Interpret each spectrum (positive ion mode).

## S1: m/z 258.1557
Main peaks [15-100%] at m/z 84.0813 [C5H10N+] 155.0815 [C7H11N2O2+] 197.1032 [C8H13N4O2+ (loss of C2H7NO)] 199.1077 [C9H15N2O3+ (loss of CH5N3)] 212.0951 214.1297 [C8H16N5O2+ (loss of C2H4O)] 258.1560 [precursor].
Other peaks [0-15%] at m/z 70.0657 [C4H8N+] 98.0604 [C5H8NO+] 100.0762 [C5H10NO+] 104.1074 [C5H14NO+] 125.0711 [C6H9N2O+] 169.0967 [C8H13N2O2+ (loss of C2H7N3O)] 181.0971 [C9H13N2O2+ (loss of CH7N3O)] 183.1131 [C9H15N2O2+ (loss of CH5N3O)] 213.0980 240.1452 [C10H18N5O2+ (loss of H2O)] 241.1288.
Identity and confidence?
Ion C10H20N5O3+, likely [M+H]+ of C10H19N5O3; structure open. Confidence 0.94. It comes off at 16.0 min. Energy setting: 35.
Possible structures for C10H19N5O3 [M+H]+ (probability): CC(O)C1NC(=O)C(CCCNC(=N)N)NC1=O (in silico), p=13% | none of these, p=87%

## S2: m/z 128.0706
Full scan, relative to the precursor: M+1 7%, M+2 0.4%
Main peaks [15-100%] at m/z 82.0657 [C5H8N+ (loss of CH2O2)] 128.0707 [precursor].
Other peaks [0-15%] at m/z 55.0550 [C4H7+ (loss of C2H3NO2)].
Annotation?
Composition C6H10NO2+; not identified further. Confidence 1.00. It comes off at 16.0 min. Energy setting: 35.
Possible structures (probability): O=C(O)C1=NCCCC1 as [M+H]+, p=17% | Isoguvacine, O=C(O)C1=CCNCC1 as [M+H]+, p=7% | O=C(O)C1CCC(O)CN1 as [M+H-H2O]+, p=4% | 4-Methylene-proline, C=C1CNC(C(=O)O)C1 as [M+H]+, p=4% | none of these, p=68%

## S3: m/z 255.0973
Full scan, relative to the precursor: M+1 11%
Main peaks [15-100%] at m/z 123.0554 [C6H7N2O+] 195.1128.
Other peaks [0-15%] at m/z 85.0290 [C4H5O2+] 106.0291 [C6H4NO+] 115.0392 [C5H7O3+] 124.0587 133.0496 [C5H9O4+] 167.1180 194.1287 196.1163 237.1341.
Annotation?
[M]+ of C11H15N2O5. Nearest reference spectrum Nicotinamide riboside, NC(=O)c1ccc[n+](C2OC(CO)C(O)C2O)c1; the fit is partial, so an isomer is as likely. Class: Organooxygen compounds. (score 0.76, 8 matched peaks). It comes off at 16.1 min. Energy setting: 35.

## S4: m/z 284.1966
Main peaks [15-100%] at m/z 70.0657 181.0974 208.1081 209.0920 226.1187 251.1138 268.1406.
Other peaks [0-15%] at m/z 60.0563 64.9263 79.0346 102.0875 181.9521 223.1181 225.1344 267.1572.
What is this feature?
No annotation. It comes off at 16.0 min. Energy setting: 35.

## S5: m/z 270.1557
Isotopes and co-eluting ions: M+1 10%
Main peaks [15-100%] at m/z 210.1236 [C10H16N3O2+ (loss of CH4N2O)] 211.1077 [C10H15N2O3+ (loss of CH5N3)] 270.1559 [precursor].
Other peaks [0-15%] at m/z 141.0658 165.1022 [C9H13N2O+] 182.1287 183.1129 [C9H15N2O2+ (loss of C2H5N3O)] 193.0972 [C10H13N2O2+ (loss of CH7N3O)] 212.0947 212.1114 236.1032 252.1452 [C11H18N5O2+ (loss of H2O)] 253.1294 [C11H17N4O3+ (loss of NH3)].
Identity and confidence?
Ion C11H20N5O3+, likely [M+H]+ of C11H19N5O3; structure open. Likely class: Carboxylic acids and derivatives. Confidence 0.98. It comes off at 16.0 min. Energy setting: 35.

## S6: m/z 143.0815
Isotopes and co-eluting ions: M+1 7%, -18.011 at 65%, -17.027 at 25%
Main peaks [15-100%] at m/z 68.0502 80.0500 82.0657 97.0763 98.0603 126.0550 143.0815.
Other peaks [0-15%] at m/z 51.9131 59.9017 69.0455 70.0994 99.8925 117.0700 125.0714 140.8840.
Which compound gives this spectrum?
Not annotated. It comes off at 16.1 min. Energy setting: 35.

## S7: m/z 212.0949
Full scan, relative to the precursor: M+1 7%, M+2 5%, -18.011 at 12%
Main peaks [15-100%] at m/z 212.0949 [precursor].
Other peaks [0-15%] at m/z 53.0240 72.0814 [C4H10N+] 90.0918 [C4H12NO+] 123.0112 [C3H7O3S+ (loss of C4H11NO)] 168.0688 [C5H14NO3S+ (loss of C2H4O)].
Identity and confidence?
Composition C7H18NO4S+; not identified further. Likely class: Organic sulfonic acids and derivatives. Confidence 1.00. It comes off at 16.0 min. Energy setting: 35.

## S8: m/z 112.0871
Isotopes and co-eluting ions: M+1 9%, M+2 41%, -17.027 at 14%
Main peaks [15-100%] at m/z 95.0608 [C5H7N2+ (loss of NH3)] 112.0872 [precursor].
Other peaks [0-15%] at m/z 68.0501 70.0657 83.0609 [C4H7N2+ (loss of CH3N)] 84.0814 96.0642.
What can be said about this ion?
Ion C5H10N3+, likely [M+H]+ of C5H9N3; structure open. Confidence 0.99. It comes off at 16.0 min. Energy setting: 35.
Possible structures for C5H9N3 [M+H]+ (probability): Histamine, NCCc1c[nH]cn1, p=43% | none of these, p=57%

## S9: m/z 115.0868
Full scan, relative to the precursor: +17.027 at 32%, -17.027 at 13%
Main peaks [15-100%] at m/z 70.0658 [C4H8N+ (loss of CH3NO)] 115.0868 [precursor].
Other peaks [0-15%] at m/z 55.0298 [C2H3N2+ (loss of C3H8O)] 55.0549 [C4H7+ (loss of CH4N2O)] 68.0501 [C4H6N+ (loss of CH5NO)] 69.0536 69.0706 69.9552 70.0348 72.0814 [C4H10N+ (loss of HNCO)] 79.0549 82.0657 86.0603 96.0811 97.0764 [C5H9N2+ (loss of H2O)] 98.0604 [C5H8NO+ (loss of NH3)] 98.9805 99.0922.
What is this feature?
Composition C5H11N2O+; not identified further. Confidence 0.99. It comes off at 16.1 min. Energy setting: 35.
Possible structures (probability): 3-aminopiperidin-2-one, NC1CCCNC1=O as [M+H]+, p=19% | Ornithine, NCCCC(N)C(=O)O as [M+H-H2O]+, p=5% | prolinamide, NC(=O)C1CCCN1 as [M+H]+, p=3% | none of these, p=73%

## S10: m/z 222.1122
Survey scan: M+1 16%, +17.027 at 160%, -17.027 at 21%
Main peaks [15-100%] at m/z 58.0659 [C3H8N+] 119.0493 [C8H7O+] 149.0236 [C8H5O3+ (loss of C4H11N)] 163.0389 [C9H7O3+ (loss of C3H9N)] 178.1225 [C11H16NO+ (loss of CO2)] 203.9442 222.1124 [precursor].
Other peaks [0-15%] at m/z 91.0547 [C7H7+] 135.0440 [C8H7O2+ (loss of C4H9NO)] 157.8493 167.1259 173.2120 212.7681.
Best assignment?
Composition C12H16NO3+; not identified further. Confidence 1.00. It comes off at 16.1 min. Energy setting: 35.
Possible structures for C12H16NO3 [M]+ (probability): C[N+](C)(C)CC(=O)c1ccc(C(=O)O)cc1 (in silico), p=9% | C[N+](C)(C)C(C(=O)O)C(=O)c1ccccc1 (in silico), p=7% | none of these, p=84%

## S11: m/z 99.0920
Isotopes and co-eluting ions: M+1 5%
Main peaks [15-100%] at m/z 55.0550 [C4H7+ (loss of CH4N2)] 82.0657 [C5H8N+ (loss of NH3)] 99.0921 [precursor].
Other peaks [0-15%] at m/z 56.0503 [C3H6N+ (loss of C2H5N)] 58.0295 60.0391 64.9942 65.0122 69.0342.
What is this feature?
Composition C5H11N2+; not identified further. Confidence 1.00. It comes off at 16.1 min. Energy setting: 35.
Possible structures for C5H10N2 [M+H]+ (probability): 5-aminopentanenitrile, N#CCCCCN, p=44% | none of these, p=56%

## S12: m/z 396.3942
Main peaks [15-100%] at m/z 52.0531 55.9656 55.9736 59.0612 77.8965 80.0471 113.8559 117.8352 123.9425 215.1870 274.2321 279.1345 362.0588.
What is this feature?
No confident match or formula. It comes off at 16.0 min. Energy setting: 35.

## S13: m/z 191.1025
Main peaks [15-100%] at m/z 84.0813 [C5H10N+] 98.0604 [C5H8NO+ (loss of C2H7NO3)] 116.0708 [C5H10NO2+ (loss of C2H5NO2)] 130.0864 [C6H12NO2+ (loss of CH3NO2)].
Other peaks [0-15%] at m/z 56.0356 60.0521 64.9014 68.9965 [C3HO2+] 117.0743 123.1561 128.0705 [C6H10NO2+ (loss of CH5NO2)] 137.8504 147.1128 [C6H15N2O2+ (loss of CO2)] 191.1025 [precursor].
Annotation?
Composition C7H15N2O4+; not identified further. Likely class: Carboxylic acids and derivatives. Confidence 1.00. It comes off at 16.0 min. Energy setting: 35.
Possible structures for C7H14N2O4 [M+H]+ (probability): 6-amino-2-(carboxyamino)hexanoic acid, NCCCCC(NC(=O)O)C(=O)O, p=24% | Lysine Nz-Carboxylic Acid, NC(CCCCNC(=O)O)C(=O)O, p=13% | none of these, p=63%

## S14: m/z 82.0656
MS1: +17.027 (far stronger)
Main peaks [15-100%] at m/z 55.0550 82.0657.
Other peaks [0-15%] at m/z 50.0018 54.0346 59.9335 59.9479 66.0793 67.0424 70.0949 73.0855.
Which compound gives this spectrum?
Not annotated. It comes off at 16.1 min. Energy setting: 35.

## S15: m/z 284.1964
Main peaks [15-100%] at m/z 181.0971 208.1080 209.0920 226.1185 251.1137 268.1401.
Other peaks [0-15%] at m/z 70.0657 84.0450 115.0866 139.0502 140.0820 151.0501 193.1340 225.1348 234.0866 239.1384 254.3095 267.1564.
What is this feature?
Unknown. It comes off at 16.1 min. Energy setting: 35.

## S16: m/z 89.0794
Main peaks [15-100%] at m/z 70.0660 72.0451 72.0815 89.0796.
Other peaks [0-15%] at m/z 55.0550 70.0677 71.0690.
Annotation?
Not annotated. It comes off at 15.9 min. Energy setting: 35.

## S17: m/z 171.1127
Main peaks [15-100%] at m/z 125.1075 [C7H13N2+ (loss of CH2O2)] 171.1128 [precursor].
Other peaks [0-15%] at m/z 72.0451 [C3H6NO+ (loss of C5H9NO)] 83.0861 [C6H11+ (loss of C2H4N2O2)] 84.0813 86.1001 89.0715 [C3H9N2O+ (loss of C5H6O)] 90.9765 126.0914 126.1109 154.0863 [C8H12NO2+ (loss of NH3)].
What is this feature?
Ion C8H15N2O2+, likely [M+H]+ of C8H14N2O2; structure open. Likely class: Carboxylic acids and derivatives. Confidence 0.85. It comes off at 16.1 min. Energy setting: 35.

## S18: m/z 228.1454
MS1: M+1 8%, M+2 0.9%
Main peaks [15-100%] at m/z 141.1022 [C7H13N2O+ (loss of C2H5N3O)] 169.0971 [C8H13N2O2+ (loss of CH5N3)] 228.1454 [precursor].
Other peaks [0-15%] at m/z 60.0563 98.0605 99.0557 140.1183 168.1131 [C8H14N3O+ (loss of CH4N2O)] 170.1006 211.1188 [C9H15N4O2+ (loss of NH3)].
Which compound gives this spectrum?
Ion C9H18N5O2+, likely [M+H]+ of C9H17N5O2; structure open. Likely class: Carboxylic acids and derivatives. Confidence 0.99. It comes off at 15.9 min. Energy setting: 35.
Possible structures for C9H17N5O2 [M+H]+ (probability): CC1NC(=O)C(CCCNC(=N)N)NC1=O (in silico), p=15% | CCN1C(=O)NC(=O)C1CCCN=C(N)N, p=3% | none of these, p=82%

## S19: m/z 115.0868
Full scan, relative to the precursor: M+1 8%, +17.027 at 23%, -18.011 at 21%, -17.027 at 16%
Main peaks [15-100%] at m/z 70.0658 [C4H8N+ (loss of CH3NO)] 115.0869 [precursor].
Other peaks [0-15%] at m/z 55.0298 [C2H3N2+ (loss of C3H8O)] 55.0550 [C4H7+ (loss of CH4N2O)] 68.0502 [C4H6N+ (loss of CH5NO)] 69.0536 72.0814 [C4H10N+ (loss of HNCO)] 79.0550 82.0656 84.0812 86.0604 [C4H8NO+ (loss of CH3N)] 87.0703 89.9985 91.9107 97.0765 [C5H9N2+ (loss of H2O)] 98.0605 [C5H8NO+ (loss of NH3)] 98.0845 99.0922.
Annotation?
Composition C5H11N2O+; not identified further. Confidence 0.99. It comes off at 15.9 min. Energy setting: 35.
Possible structures (probability): 3-aminopiperidin-2-one, NC1CCCNC1=O as [M+H]+, p=18% | Ornithine, NCCCC(N)C(=O)O as [M+H-H2O]+, p=5% | prolinamide, NC(=O)C1CCCN1 as [M+H]+, p=3% | none of these, p=74%

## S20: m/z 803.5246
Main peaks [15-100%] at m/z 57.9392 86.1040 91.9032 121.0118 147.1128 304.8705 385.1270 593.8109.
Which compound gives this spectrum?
Unknown. It comes off at 15.9 min. Energy setting: 35.

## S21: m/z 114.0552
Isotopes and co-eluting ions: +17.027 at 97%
Main peaks [15-100%] at m/z 68.0502 [C4H6N+ (loss of CH2O2)] 70.0658 [C4H8N+ (loss of CO2)] 96.0811 114.0552 [precursor].
Other peaks [0-15%] at m/z 69.0705 79.0547 82.0657 86.0605 [C4H8NO+ (loss of CO)] 96.0641 97.0763.
What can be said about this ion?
Ion C5H8NO2+, likely [M+H]+ of C5H7NO2; structure open. Likely class: Carboxylic acids and derivatives. Confidence 0.97. It comes off at 15.9 min. Energy setting: 35.
Possible structures for C5H7NO2 [M+H]+ (probability): 3,4-Dihydro-2H-pyrrole-5-carboxylic acid, O=C(O)C1=NCCC1, p=26% | none of these, p=74%

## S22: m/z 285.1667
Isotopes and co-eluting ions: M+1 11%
Main peaks [15-100%] at m/z 181.0972 [C9H13N2O2+] 208.1083 [C10H14N3O2+ (loss of CH7N3O)] 209.0920 226.1185 [C10H16N3O3+ (loss of CH5N3)] 251.1139 268.1404 [C11H18N5O3+ (loss of NH3)] 285.1669 [precursor].
Other peaks [0-15%] at m/z 70.0658 [C4H8N+] 84.0448 112.0871 [C5H10N3+] 115.0867 [C5H11N2O+] 139.0502 210.0953 225.1349 [C10H17N4O2+ (loss of CH4N2O)] 234.0874 252.1174 267.1555 269.1439.
Identity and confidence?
Ion C11H21N6O3+, likely [M+H]+ of C11H20N6O3; structure open. Confidence 0.79. It comes off at 16.1 min. Energy setting: 35.

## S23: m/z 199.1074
Main peaks [15-100%] at m/z 74.0970 [C4H12N+] 109.0764 [C6H9N2+ (loss of C3H6O3)] 199.1077 [precursor].
Other peaks [0-15%] at m/z 59.9373 59.9590 69.9841 70.0316 72.9966 73.0177 73.0624 100.0762 [C5H10NO+ (loss of C4H5NO2)] 181.0970 [C9H13N2O2+ (loss of H2O)].
Annotation?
Composition C9H15N2O3+; not identified further. Confidence 0.99. It comes off at 16.0 min. Energy setting: 35.

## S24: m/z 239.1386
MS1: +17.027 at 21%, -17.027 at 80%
Main peaks [15-100%] at m/z 165.1387 [C10H17N2+ (loss of C2H2O3)] 193.1335 [C11H17N2O+ (loss of CH2O2)] 212.1280 [C11H18NO3+ (loss of HCN)] 221.1283 [C12H17N2O2+ (loss of H2O)] 239.1388 [precursor].
Other peaks [0-15%] at m/z 56.0502 [C3H6N+] 60.0451 86.0969 [C5H12N+] 89.0603 124.1118 148.1120 [C10H14N+ (loss of C2H5NO3)] 164.1071 [C10H14NO+ (loss of C2H5NO2)] 166.1226 [C10H16NO+ (loss of C2H3NO2)] 176.1071 [C11H14NO+ (loss of CH5NO2)] 194.0845 194.1174 [C11H16NO2+ (loss of CH3NO)] 194.1363 202.9693.
What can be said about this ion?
Composition C12H19N2O3+; not identified further. Likely class: Carboxylic acids and derivatives. Confidence 0.98. It comes off at 16.0 min. Energy setting: 35.
Possible structures for C12H18N2O3 [M+H]+ (probability): O=C(O)C1C2CNCC(C2)C2CCCC(=O)N21, p=4% | 2-amino-6-(2-formyl-5-methylpyrrol-1-yl)hexanoic acid, Cc1ccc(C=O)n1CCCCC(N)C(=O)O (in silico), p=4% | O=C(O)C1CC2(CN1)CC1(CCCC1)NC2=O, p=3% | none of these, p=89%

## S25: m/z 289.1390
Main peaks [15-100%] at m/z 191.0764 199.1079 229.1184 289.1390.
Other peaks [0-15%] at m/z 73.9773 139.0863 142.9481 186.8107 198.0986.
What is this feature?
Not annotated. It comes off at 16.0 min. Energy setting: 35.

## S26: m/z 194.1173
Main peaks [15-100%] at m/z 72.0814 [C4H10N+] 123.0112 135.0441 [C8H7O2+ (loss of C3H9N)] 194.1175 [precursor].
Other peaks [0-15%] at m/z 58.0659 59.0499 70.0658 [C4H8N+] 71.0737 73.0846 84.0813 141.0215 147.0803 149.0235 163.0386.
Which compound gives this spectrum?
Composition C11H16NO2+; not identified further. Confidence 1.00. It comes off at 16.1 min. Energy setting: 35.

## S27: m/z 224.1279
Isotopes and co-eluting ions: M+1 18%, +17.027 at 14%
Main peaks [15-100%] at m/z 93.0704 [C7H9+] 121.0650 [C8H9O+] 165.0546 [C9H9O3+ (loss of C3H9N)] 224.1281 [precursor].
Other peaks [0-15%] at m/z 58.0659 [C3H8N+] 60.0815 [C3H10N+] 79.0548 [C6H7+] 80.1045 80.1071 84.0813 [C5H10N+] 90.9074 91.0548 [C7H7+] 95.0493 101.0715 119.0493 [C8H7O+] 166.0577 185.1871 191.1867.
What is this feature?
Composition C12H18NO3+; not identified further. Confidence 1.00. It comes off at 16.1 min. Energy setting: 35.
Possible structures for C12H18NO3 [M]+ (probability): tyrosine betaine, C[N+](C)(C)C(Cc1ccc(O)cc1)C(=O)O, p=10% | C[N+](C)(C)CC(OC(=O)O)c1ccccc1 (in silico), p=5% | none of these, p=85%

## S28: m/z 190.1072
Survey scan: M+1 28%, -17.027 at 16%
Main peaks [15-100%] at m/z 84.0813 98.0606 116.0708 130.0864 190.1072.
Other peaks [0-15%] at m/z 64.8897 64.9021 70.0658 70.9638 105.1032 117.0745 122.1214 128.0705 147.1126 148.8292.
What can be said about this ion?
Not annotated. It comes off at 16.1 min. Energy setting: 35.

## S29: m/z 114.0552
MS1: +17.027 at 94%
Main peaks [15-100%] at m/z 68.0501 [C4H6N+ (loss of CH2O2)] 70.0658 [C4H8N+ (loss of CO2)] 96.0812 114.0551 [precursor].
Other peaks [0-15%] at m/z 55.0551 [C4H7+ (loss of CHNO2)] 64.9007 69.0705 72.0814 74.0858 79.0548 82.0657 86.0606 [C4H8NO+ (loss of CO)] 96.0641 97.0652 97.0765 97.0850 98.0603 108.1057.
Identity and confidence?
Ion C5H8NO2+, likely [M+H]+ of C5H7NO2; structure open. Likely class: Carboxylic acids and derivatives. Confidence 0.95. It comes off at 16.1 min. Energy setting: 35.
Possible structures for C5H7NO2 [M+H]+ (probability): 3,4-Dihydro-2H-pyrrole-5-carboxylic acid, O=C(O)C1=NCCC1, p=43% | none of these, p=57%

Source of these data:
Source: Bacteroides thetaiotaomicron
MS platform: Thermo Q-Exactive HF
Study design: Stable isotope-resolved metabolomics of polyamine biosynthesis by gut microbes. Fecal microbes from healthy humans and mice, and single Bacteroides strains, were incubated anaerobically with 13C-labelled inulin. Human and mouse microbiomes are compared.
Sample: strain: ATCC 29148; material: microbial cells; time: 24 h; treatment: 13C-labelled inulin tracer; method: HILIC-HRMS
Dataset: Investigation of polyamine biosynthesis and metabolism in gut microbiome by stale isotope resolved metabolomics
